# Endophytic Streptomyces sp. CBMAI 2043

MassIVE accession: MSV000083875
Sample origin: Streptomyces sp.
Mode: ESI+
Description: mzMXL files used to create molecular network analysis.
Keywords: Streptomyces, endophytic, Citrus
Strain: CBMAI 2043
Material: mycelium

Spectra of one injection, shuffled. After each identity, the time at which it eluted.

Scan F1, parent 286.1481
70.065 80 C4H8N+
84.045 84 C4H6NO+
112.087 31 C5H10N3+
115.087 35 C5H11N2O+
116.070 100 C5H10NO2+
140.083 11 C6H10N3O+
154.062 40 C6H8N3O2+
158.093 28 C6H12N3O2+
175.120 32 C6H15N4O2+
181.097 21 C9H13N2O2+
183.114 11 C9H15N2O2+
209.093 13 C10H13N2O3+
227.103 57 C10H15N2O4+
228.107 17
251.115 23 C11H15N4O3+
252.099 21
269.125 21 C11H17N4O4+
286.151 64 C11H20N5O4+ (precursor)
Scan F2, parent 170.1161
55.054 4 C4H7+
56.049 5 C3H6N+
57.070 4
58.065 27 C3H8N+
59.049 10 C3H7O+
68.049 17 C4H6N+
72.044 8 C3H6NO+
84.044 41 C4H6NO+
84.081 6 C5H10N+
85.048 4
88.982 7
96.045 26 C5H6NO+
96.081 10 C6H10N+
98.060 100 C5H8NO+
99.064 8
99.080 6 C6H11O+
114.055 13 C5H8NO2+
170.118 8 C9H16NO2+ (precursor)
Scan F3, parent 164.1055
79.054 1
82.014 2
84.960 10
91.054 1
110.060 2
120.080 1
121.089 13 C8H11N+•
122.096 3 C8H12N+
131.002 1
131.073 6 C9H9N+•
146.097 60 C10H12N+
147.101 7
148.111 2
164.107 100 C10H14NO+ (precursor)
Scan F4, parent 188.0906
55.054 4 C4H7+
58.065 11 C3H8N+
59.049 3
83.049 5 C5H7O+
84.045 35 C4H6NO+
85.028 10 C4H5O2+
96.081 100 C6H10N+
97.084 6
124.076 28 C7H10NO+
125.079 2
130.050 2
142.086 25 C7H12NO2+
143.089 3
170.082 4 C8H12NO3+
188.092 2 C8H14NO4+ (precursor)
Scan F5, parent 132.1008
53.937 9
55.053 8
56.966 7
58.065 100 C3H8N+
59.073 69
60.075 9
65.036 10
68.050 11 C4H6N+
72.044 15 C3H6NO+
72.938 14
79.053 6
86.062 32
86.087 5
92.057 5
95.060 8
106.064 6
119.015 5
132.102 97 C6H14NO2+ (precursor)
Scan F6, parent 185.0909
55.054 9 C4H7+
58.065 18 C3H8N+
68.049 10 C4H6N+
70.066 5 C4H8N+
72.045 6 C3H6NO+
82.065 10 C5H8N+
83.049 4
84.044 44 C4H6NO+
84.959 15
85.028 11 C4H5O2+
86.060 29 C4H8NO+
96.081 100 C6H10N+
114.055 6 C5H8NO2+
124.076 35 C7H10NO+
128.071 15 C6H10NO2+
142.087 23 C7H12NO2+
170.081 6
185.093 7 C8H13N2O3+ (precursor)
Scan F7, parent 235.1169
57.069 29 C4H9+
70.065 25 C4H8N+
82.053 15
84.081 8 C5H10N+
110.071 100 C5H8N3+
111.045 15 C6H7O2+
111.079 11
125.023 9
149.097 9
162.104 15 C9H12N3+
166.062 7 C7H8N3O2+
166.958 10
172.020 8
181.051 19
191.110 12
195.101 10
209.119 8
235.120 58 C11H15N4O2+ (precursor)

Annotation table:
F1 (286.1481): C11H20N5O4+; most likely C11H19N5O4 as [M+H]+. No structure assigned. Retention time: 3.1 min.
Candidates for C11H19N5O4 [M+H]+, with the chance of each: NC(N)=NCCCC(NC(=O)C1CCC(=O)N1)C(=O)O 16%; not listed 84%
F2 (170.1161): The ion is C9H16NO2+. (p = 0.99). Retention time: 3.9 min.
F3 (164.1055): C10H14NO+; most likely C10H13NO as [M+H]+. No structure assigned. Retention time: 3.9 min.
F4 (188.0906): C8H14NO4+; most likely C8H13NO4 as [M+H]+. No structure assigned. (p = 0.87). Retention time: 4.0 min.
Candidates for C8H13NO4 [M+H]+, with the chance of each: 2-(prop-1-enylamino)pentanedioic acid, CC=CNC(CCC(=O)O)C(=O)O 8%; 2-(cyclopropylamino)pentanedioic acid, O=C(O)CCC(NC1CC1)C(=O)O 7%; not listed 85%
F5 (132.1008): C6H14NO2+; most likely C6H13NO2 as [M+H]+. No structure assigned. (p = 0.93). Retention time: 3.1 min.
F6 (185.0909): The ion is C8H13N2O3+. (p = 0.94). Retention time: 3.9 min.
F7 (235.1169): The ion is C11H15N4O2+. Class: Carboxylic acids and derivatives. Retention time: 3.8 min.
